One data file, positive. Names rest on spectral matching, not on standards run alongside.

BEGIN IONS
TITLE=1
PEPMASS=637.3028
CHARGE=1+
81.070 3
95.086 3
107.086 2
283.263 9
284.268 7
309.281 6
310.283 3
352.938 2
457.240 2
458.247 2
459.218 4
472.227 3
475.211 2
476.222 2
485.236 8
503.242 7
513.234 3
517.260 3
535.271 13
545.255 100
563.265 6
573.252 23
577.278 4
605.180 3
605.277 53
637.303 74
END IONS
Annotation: Likely formula C37H40N4O6 ([M+H]+, ion C37H41N4O6+). Class: Tetrapyrroles and derivatives. Observed at 709 s.
Peaks:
  503.242 C31H35O6+ (C6H6N4 lost)
  535.271 C33H35N4O3+ (C4H6O3 lost)
  545.255 C34H33N4O3+ (C3H8O3 lost)
  563.265 C34H35N4O4+ (C3H6O2 lost)
  605.277 C36H37N4O5+ (CH4O lost)
  637.303 C37H41N4O6+ (precursor)
Ranked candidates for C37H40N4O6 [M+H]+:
  C=Cc1c(C)c2cc3nc(c(CC(=O)OC)c4nc(cc5[nH]c(cc1[nH]2)c(C)c5CC)C(C)=C4C(=O)OC)C(=CCC(=O)OC)C3C, p=0.26
  C=Cc1c(C)c2cc3nc(c(CCC(=O)OC)c4nc(cc5[nH]c(cc1[nH]2)c(C)c5CC)C(C)=C4C(=O)OC)C(CCC(=O)O)=C3C, p=0.03
  not listed, p=0.71

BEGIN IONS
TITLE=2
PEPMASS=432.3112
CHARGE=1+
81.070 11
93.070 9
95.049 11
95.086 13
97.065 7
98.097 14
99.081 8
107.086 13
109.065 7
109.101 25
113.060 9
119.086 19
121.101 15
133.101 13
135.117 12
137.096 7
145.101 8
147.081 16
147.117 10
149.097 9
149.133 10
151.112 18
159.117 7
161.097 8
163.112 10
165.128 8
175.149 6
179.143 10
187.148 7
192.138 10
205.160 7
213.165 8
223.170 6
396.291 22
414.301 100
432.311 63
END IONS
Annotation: Composition C26H42NO4+; not identified further. Observed at 686 s.
Peaks:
  81.070 C6H9+
  93.070 C7H9+
  95.049 C6H7O+
  95.086 C7H11+
  97.065 C6H9O+
  98.097 C6H12N+
  99.081 C6H11O+
  107.086 C8H11+
  109.065 C7H9O+
  109.101 C8H13+
  113.060 C6H9O2+
  119.086 C9H11+
  121.101 C9H13+
  133.101 C10H13+
  135.117 C10H15+
  137.096 C9H13O+
  145.101 C11H13+
  147.081 C10H11O+
  147.117 C11H15+
  149.097 C10H13O+
  149.133 C11H17+
  151.112 C10H15O+
  159.117 C12H15+
  161.097 C11H13O+
  163.112 C11H15O+
  165.128 C11H17O+
  175.149 C13H19+
  179.143 C12H19O+
  187.148 C14H19+
  192.138 C12H18NO+
  205.160 C14H21O+
  213.165 C16H21+
  223.170 C14H23O2+
  396.291 C26H38NO2+ (2 H2O lost)
  414.301 C26H40NO3+ (H2O lost)
  432.311 C26H42NO4+ (precursor)

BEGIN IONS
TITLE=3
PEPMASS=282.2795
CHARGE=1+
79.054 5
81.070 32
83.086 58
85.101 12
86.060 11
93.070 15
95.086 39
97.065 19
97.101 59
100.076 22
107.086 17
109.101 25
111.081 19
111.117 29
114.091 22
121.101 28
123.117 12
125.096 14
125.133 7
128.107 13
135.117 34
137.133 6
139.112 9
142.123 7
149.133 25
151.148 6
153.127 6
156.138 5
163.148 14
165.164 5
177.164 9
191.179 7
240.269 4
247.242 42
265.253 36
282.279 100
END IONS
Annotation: Composition C18H36NO+; not identified further. Class: Fatty Acyls. May be an in-source fragment. Observed at 674 s.
Peaks:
  79.054 C6H7+
  81.070 C6H9+
  83.086 C6H11+ (C12H25NO lost)
  85.101 C6H13+ (C12H23NO lost)
  86.060 C4H8NO+ (C14H28 lost)
  93.070 C7H9+ (C11H27NO lost)
  95.086 C7H11+ (C11H25NO lost)
  97.065 C6H9O+ (C12H27N lost)
  97.101 C7H13+ (C11H23NO lost)
  100.076 C5H10NO+ (C13H26 lost)
  107.086 C8H11+ (C10H25NO lost)
  109.101 C8H13+ (C10H23NO lost)
  111.081 C7H11O+ (C11H25N lost)
  111.117 C8H15+ (C10H21NO lost)
  114.091 C6H12NO+ (C12H24 lost)
  121.101 C9H13+ (C9H23NO lost)
  123.117 C9H15+ (C9H21NO lost)
  125.096 C8H13O+ (C10H23N lost)
  125.133 C9H17+ (C9H19NO lost)
  128.107 C7H14NO+ (C11H22 lost)
  135.117 C10H15+ (C8H21NO lost)
  137.133 C10H17+ (C8H19NO lost)
  139.112 C9H15O+ (C9H21N lost)
  142.123 C8H16NO+ (C10H20 lost)
  149.133 C11H17+ (C7H19NO lost)
  151.148 C11H19+ (C7H17NO lost)
  153.127 C10H17O+ (C8H19N lost)
  156.138 C9H18NO+ (C9H18 lost)
  165.164 C12H21+ (C6H15NO lost)
  240.269 C16H34N+ (C2H2O lost)
  247.242 C18H31+ (H2O + NH3 lost)
  265.253 C18H33O+ (NH3 lost)
  282.279 C18H36NO+ (precursor)

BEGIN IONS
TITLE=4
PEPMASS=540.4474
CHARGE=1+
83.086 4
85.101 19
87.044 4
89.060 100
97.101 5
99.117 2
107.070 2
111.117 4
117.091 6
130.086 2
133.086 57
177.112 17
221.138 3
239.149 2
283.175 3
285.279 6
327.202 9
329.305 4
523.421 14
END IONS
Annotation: Likely formula C28H58O8 ([M+NH4]+, ion C28H62NO8+). Class: Organooxygen compounds. Observed at 679 s.
Peaks:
  83.086 C6H11+
  85.101 C6H13+
  97.101 C7H13+
  117.091 C6H13O2+
  285.279 C18H37O2+
  327.202 C14H31O8+
  523.421 C28H59O8+ (NH3 lost)
Ranked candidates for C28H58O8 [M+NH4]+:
  CCCCCCCCCCCCCCOCCOCCOCCOCCOCCOCCOCCO, p=0.50
  not listed, p=0.50

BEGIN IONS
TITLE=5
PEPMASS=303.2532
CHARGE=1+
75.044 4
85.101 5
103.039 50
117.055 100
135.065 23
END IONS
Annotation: Likely formula C17H34O4 ([M+H]+, ion C17H35O4+). Observed at 674 s.
Peaks:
  75.044 C3H7O2+
  85.101 C6H13+
  103.039 C4H7O3+
  117.055 C5H9O3+ (C12H26O lost)
  135.065 C5H11O4+ (C12H24 lost)

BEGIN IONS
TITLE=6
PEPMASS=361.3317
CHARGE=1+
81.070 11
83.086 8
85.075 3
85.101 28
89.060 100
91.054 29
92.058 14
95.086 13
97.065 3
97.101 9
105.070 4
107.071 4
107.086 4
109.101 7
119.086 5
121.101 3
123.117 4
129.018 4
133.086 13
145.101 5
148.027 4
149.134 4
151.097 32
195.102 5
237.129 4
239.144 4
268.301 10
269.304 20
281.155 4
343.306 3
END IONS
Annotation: Likely formula C21H44O4 ([M+H]+, ion C21H45O4+). Observed at 699 s.
Peaks:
  81.070 C6H9+
  83.086 C6H11+
  85.101 C6H13+
  91.054 C7H7+
  95.086 C7H11+
  97.101 C7H13+
  105.070 C8H9+
  107.071 C4H11O3+
  107.086 C8H11+
  109.101 C8H13+
  119.086 C9H11+
  151.097 C6H15O4+
Ranked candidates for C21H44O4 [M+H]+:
  2-[2-(2-pentadecoxyethoxy)ethoxy]ethanol, CCCCCCCCCCCCCCCOCCOCCOCCO, p=0.47
  not listed, p=0.53

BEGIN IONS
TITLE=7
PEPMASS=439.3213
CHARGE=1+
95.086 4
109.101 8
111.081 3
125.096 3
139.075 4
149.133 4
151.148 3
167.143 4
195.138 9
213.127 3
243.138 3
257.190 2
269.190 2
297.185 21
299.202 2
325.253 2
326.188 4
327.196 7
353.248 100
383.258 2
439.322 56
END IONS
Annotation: Composition C29H43O3+; not identified further. Observed at 670 s.
Peaks:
  109.101 C8H13+
  195.138 C12H19O2+
  297.185 C20H25O2+ (C9H18O lost)
  327.196 C21H27O3+ (C8H16 lost)
  353.248 C24H33O2+ (C5H10O lost)
  439.322 C29H43O3+ (precursor)

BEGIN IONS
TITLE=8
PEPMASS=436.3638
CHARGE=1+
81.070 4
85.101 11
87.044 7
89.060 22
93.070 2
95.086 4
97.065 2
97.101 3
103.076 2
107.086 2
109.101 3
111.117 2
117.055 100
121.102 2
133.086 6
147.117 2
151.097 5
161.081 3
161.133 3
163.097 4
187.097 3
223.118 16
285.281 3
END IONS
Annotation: Likely formula C23H46O6 ([M+NH4]+, ion C23H50NO6+). Observed at 694 s.
Peaks:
  85.101 C6H13+
  87.044 C4H7O2+
  117.055 C5H9O3+
  151.097 C6H15O4+
  223.118 C9H19O6+
Ranked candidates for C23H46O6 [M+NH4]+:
  CCCCCCCCCCCCCCOCCOCCOCCOCC(=O)OC (in silico), p=0.20
  not listed, p=0.80

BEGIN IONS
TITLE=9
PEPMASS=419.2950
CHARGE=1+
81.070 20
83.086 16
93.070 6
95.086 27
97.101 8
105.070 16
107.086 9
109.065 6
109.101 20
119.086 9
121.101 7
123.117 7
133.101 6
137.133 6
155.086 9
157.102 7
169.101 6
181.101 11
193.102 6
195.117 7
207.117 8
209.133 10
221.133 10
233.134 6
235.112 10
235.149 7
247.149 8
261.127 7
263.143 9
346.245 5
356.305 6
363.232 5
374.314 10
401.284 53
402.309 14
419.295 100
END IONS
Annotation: Composition C29H39O2+; not identified further. Observed at 686 s.
Peaks:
  81.070 C6H9+
  83.086 C6H11+
  93.070 C7H9+
  95.086 C7H11+
  97.101 C7H13+
  105.070 C8H9+
  107.086 C8H11+
  109.065 C7H9O+
  109.101 C8H13+
  119.086 C9H11+
  121.101 C9H13+
  123.117 C9H15+
  133.101 C10H13+
  137.133 C10H17+
  155.086 C12H11+
  157.102 C12H13+
  169.101 C13H13+
  181.101 C14H13+
  193.102 C15H13+
  195.117 C15H15+
  207.117 C16H15+
  209.133 C16H17+
  221.133 C17H17+ (C12H22O2 lost)
  233.134 C18H17+ (C11H22O2 lost)
  235.112 C17H15O+ (C12H24O lost)
  235.149 C18H19+ (C11H20O2 lost)
  247.149 C19H19+ (C10H20O2 lost)
  261.127 C19H17O+ (C10H22O lost)
  263.143 C19H19O+ (C10H20O lost)
  363.232 C25H31O2+ (C4H8 lost)
  401.284 C29H37O+ (H2O lost)
  419.295 C29H39O2+ (precursor)

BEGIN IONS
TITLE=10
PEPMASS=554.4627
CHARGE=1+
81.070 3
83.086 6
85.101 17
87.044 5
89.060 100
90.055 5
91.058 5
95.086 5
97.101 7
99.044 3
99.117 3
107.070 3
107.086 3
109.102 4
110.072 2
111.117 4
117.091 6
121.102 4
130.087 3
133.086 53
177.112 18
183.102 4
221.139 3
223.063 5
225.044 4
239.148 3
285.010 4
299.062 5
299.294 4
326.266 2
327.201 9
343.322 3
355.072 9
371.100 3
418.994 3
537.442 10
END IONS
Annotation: Likely formula C29H60O8 ([M+NH4]+, ion C29H64NO8+). Observed at 695 s.
Peaks:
  83.086 C6H11+
  85.101 C6H13+
  87.044 C4H7O2+
  95.086 C7H11+
  97.101 C7H13+
  117.091 C6H13O2+
  299.294 C19H39O2+
  327.201 C14H31O8+
Ranked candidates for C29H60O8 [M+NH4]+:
  CCCCCCCCCCCCCCCOCCOCCOCCOCCOCCOCCOCCO, p=0.48
  not listed, p=0.52

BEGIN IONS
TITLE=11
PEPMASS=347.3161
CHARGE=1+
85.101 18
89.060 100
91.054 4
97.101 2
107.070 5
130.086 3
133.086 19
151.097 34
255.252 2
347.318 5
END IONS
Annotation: Composition C20H43O4+; not identified further. Observed at 683 s.
Peaks:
  85.101 C6H13+
  91.054 C7H7+
  107.070 C4H11O3+
  151.097 C6H15O4+ (C14H28 lost)
  347.318 C20H43O4+ (precursor)

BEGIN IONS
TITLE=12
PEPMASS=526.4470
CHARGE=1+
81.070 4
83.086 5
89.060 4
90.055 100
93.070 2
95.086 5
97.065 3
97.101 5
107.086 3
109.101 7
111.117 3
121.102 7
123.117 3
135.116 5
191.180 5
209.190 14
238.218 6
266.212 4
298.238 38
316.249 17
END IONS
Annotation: Composition C31H60NO5+; not identified further. Class: Carboxylic acids and derivatives. Observed at 706 s.
Peaks:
  81.070 C6H9+
  83.086 C6H11+
  90.055 C3H8NO2+
  95.086 C7H11+
  97.101 C7H13+
  109.101 C8H13+
  121.102 C9H13+
  135.116 C10H15+
  191.180 C14H23+
  209.190 C14H25O+
  238.218 C15H28NO+
  298.238 C17H32NO3+
  316.249 C17H34NO4+

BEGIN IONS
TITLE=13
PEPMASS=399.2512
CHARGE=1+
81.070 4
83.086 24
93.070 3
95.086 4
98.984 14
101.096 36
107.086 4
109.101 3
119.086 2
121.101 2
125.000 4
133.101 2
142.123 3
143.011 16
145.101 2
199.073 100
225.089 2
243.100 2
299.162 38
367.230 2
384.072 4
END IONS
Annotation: C18H39O7P, [M+H]+: Tri(butoxyethyl)phosphate or an isomer (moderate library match). CCCCOCCOP(=O)(OCCOCCCC)OCCOCCCC. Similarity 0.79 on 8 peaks. Observed at 665 s.
Peaks:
  83.086 C6H11+
  98.984 H4O4P+
  101.096 C6H13O+
  125.000 C2H6O4P+
  143.011 C2H8O5P+
  199.073 C6H16O5P+
  225.089 C8H18O5P+ (C10H22O2 lost)
  243.100 C8H20O6P+ (C10H20O lost)
  299.162 C12H28O6P+ (C6H12O lost)

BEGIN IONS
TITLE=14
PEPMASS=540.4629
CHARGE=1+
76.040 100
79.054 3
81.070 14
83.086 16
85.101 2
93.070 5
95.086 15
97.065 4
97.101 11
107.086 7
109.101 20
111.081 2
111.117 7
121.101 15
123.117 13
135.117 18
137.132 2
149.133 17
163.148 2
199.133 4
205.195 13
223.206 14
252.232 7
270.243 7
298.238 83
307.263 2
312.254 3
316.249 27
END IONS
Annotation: Composition C32H62NO5+; not identified further. Class: Carboxylic acids and derivatives. Observed at 703 s.
Peaks:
  76.040 C2H6NO2+
  81.070 C6H9+
  83.086 C6H11+
  93.070 C7H9+
  95.086 C7H11+
  97.065 C6H9O+
  97.101 C7H13+
  107.086 C8H11+
  109.101 C8H13+
  111.117 C8H15+
  121.101 C9H13+
  123.117 C9H15+
  135.117 C10H15+
  149.133 C11H17+
  199.133 C11H19O3+
  205.195 C15H25+
  223.206 C15H27O+
  252.232 C16H30NO+
  270.243 C16H32NO2+
  298.238 C17H32NO3+
  316.249 C17H34NO4+

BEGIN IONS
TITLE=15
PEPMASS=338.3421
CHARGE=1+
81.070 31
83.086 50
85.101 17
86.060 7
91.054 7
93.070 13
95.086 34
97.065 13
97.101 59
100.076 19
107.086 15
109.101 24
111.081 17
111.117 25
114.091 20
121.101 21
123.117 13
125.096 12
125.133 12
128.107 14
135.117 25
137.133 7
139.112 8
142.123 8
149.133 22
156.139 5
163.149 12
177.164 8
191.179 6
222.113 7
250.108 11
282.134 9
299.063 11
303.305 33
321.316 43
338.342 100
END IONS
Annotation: Composition C22H44NO+; not identified further. Class: Fatty Acyls. Observed at 693 s.
Peaks:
  81.070 C6H9+
  83.086 C6H11+
  85.101 C6H13+
  86.060 C4H8NO+
  91.054 C7H7+
  93.070 C7H9+
  95.086 C7H11+
  97.065 C6H9O+
  97.101 C7H13+
  100.076 C5H10NO+
  107.086 C8H11+
  109.101 C8H13+
  111.081 C7H11O+
  111.117 C8H15+
  114.091 C6H12NO+
  121.101 C9H13+
  123.117 C9H15+
  125.096 C8H13O+
  125.133 C9H17+
  128.107 C7H14NO+
  135.117 C10H15+
  137.133 C10H17+
  139.112 C9H15O+ (C13H29N lost)
  142.123 C8H16NO+ (C14H28 lost)
  149.133 C11H17+ (C11H27NO lost)
  156.139 C9H18NO+ (C13H26 lost)
  163.149 C12H19+ (C10H25NO lost)
  177.164 C13H21+ (C9H23NO lost)
  303.305 C22H39+ (H2O + NH3 lost)
  321.316 C22H41O+ (NH3 lost)
  338.342 C22H44NO+ (precursor)

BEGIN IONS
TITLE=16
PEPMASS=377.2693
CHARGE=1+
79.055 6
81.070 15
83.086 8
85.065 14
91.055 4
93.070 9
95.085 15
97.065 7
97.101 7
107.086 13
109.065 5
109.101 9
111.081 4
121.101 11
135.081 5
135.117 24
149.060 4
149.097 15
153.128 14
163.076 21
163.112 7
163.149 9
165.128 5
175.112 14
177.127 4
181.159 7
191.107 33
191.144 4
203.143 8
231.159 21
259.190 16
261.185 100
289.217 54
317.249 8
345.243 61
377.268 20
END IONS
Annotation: Composition C23H37O4+; not identified further. Observed at 689 s.
Peaks:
  79.055 C6H7+
  81.070 C6H9+
  83.086 C6H11+
  85.065 C5H9O+
  91.055 C7H7+
  93.070 C7H9+
  95.085 C7H11+
  97.065 C6H9O+
  97.101 C7H13+
  107.086 C8H11+
  109.065 C7H9O+
  109.101 C8H13+
  121.101 C9H13+
  135.081 C9H11O+
  135.117 C10H15+
  149.060 C9H9O2+
  149.097 C10H13O+
  153.128 C10H17O+
  163.076 C10H11O2+
  163.112 C11H15O+
  163.149 C12H19+
  165.128 C11H17O+
  175.112 C12H15O+
  181.159 C12H21O+ (C11H16O3 lost)
  191.107 C12H15O2+ (C11H22O2 lost)
  191.144 C13H19O+ (C10H18O3 lost)
  203.143 C14H19O+ (C9H18O3 lost)
  231.159 C12H23O4+ (C11H14 lost)
  259.190 C14H27O4+ (C9H10 lost)
  261.185 C17H25O2+ (C6H12O2 lost)
  289.217 C19H29O2+ (C4H8O2 lost)
  345.243 C22H33O3+ (CH4O lost)
  377.268 C23H37O4+ (precursor)

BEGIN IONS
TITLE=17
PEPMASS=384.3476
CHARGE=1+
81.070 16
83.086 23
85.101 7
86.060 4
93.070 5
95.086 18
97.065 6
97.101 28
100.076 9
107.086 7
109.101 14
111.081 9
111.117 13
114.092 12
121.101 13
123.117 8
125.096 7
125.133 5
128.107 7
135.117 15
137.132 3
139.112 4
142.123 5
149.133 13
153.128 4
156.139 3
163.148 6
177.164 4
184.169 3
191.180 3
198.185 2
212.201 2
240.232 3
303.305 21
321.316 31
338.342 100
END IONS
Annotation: Likely formula C23H45NO3 ([M+H]+, ion C23H46NO3+). Observed at 693 s.
Peaks:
  81.070 C6H9+
  83.086 C6H11+
  85.101 C6H13+
  93.070 C7H9+
  95.086 C7H11+
  97.065 C6H9O+
  97.101 C7H13+
  100.076 C5H10NO+
  107.086 C8H11+
  109.101 C8H13+
  111.081 C7H11O+
  111.117 C8H15+
  114.092 C6H12NO+
  121.101 C9H13+
  123.117 C9H15+
  125.096 C8H13O+
  125.133 C9H17+
  128.107 C7H14NO+
  135.117 C10H15+
  139.112 C9H15O+
  142.123 C8H16NO+
  149.133 C11H17+
  163.148 C12H19+
  303.305 C22H39+ (CH7NO3 lost)
  321.316 C22H41O+ (CH5NO2 lost)
  338.342 C22H44NO+ (CH2O2 lost)
Ranked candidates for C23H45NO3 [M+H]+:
  23-amino-23-oxotricosanoic acid, NC(=O)CCCCCCCCCCCCCCCCCCCCCC(=O)O, p=0.14
  not listed, p=0.86

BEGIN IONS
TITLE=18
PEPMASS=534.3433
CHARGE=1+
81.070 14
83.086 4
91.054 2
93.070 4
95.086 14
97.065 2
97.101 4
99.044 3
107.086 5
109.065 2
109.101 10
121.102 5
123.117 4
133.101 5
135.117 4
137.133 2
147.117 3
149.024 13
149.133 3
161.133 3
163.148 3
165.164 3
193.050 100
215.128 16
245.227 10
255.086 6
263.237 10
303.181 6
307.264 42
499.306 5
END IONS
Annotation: Composition C30H48NO7+; not identified further. Observed at 699 s.
Peaks:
  81.070 C6H9+
  83.086 C6H11+
  93.070 C7H9+
  95.086 C7H11+
  107.086 C8H11+
  109.101 C8H13+
  121.102 C9H13+
  123.117 C9H15+
  133.101 C10H13+
  149.024 C8H5O3+
  193.050 C10H9O4+
  215.128 C11H19O4+
  245.227 C18H29+
  255.086 C12H15O6+
  263.237 C18H31O+
  303.181 C15H27O6+
  307.264 C20H35O2+
  499.306 C30H43O6+ (H2O + NH3 lost)

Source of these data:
Source given for the study: environmental samples
Acquired on: Q Exactive
Material: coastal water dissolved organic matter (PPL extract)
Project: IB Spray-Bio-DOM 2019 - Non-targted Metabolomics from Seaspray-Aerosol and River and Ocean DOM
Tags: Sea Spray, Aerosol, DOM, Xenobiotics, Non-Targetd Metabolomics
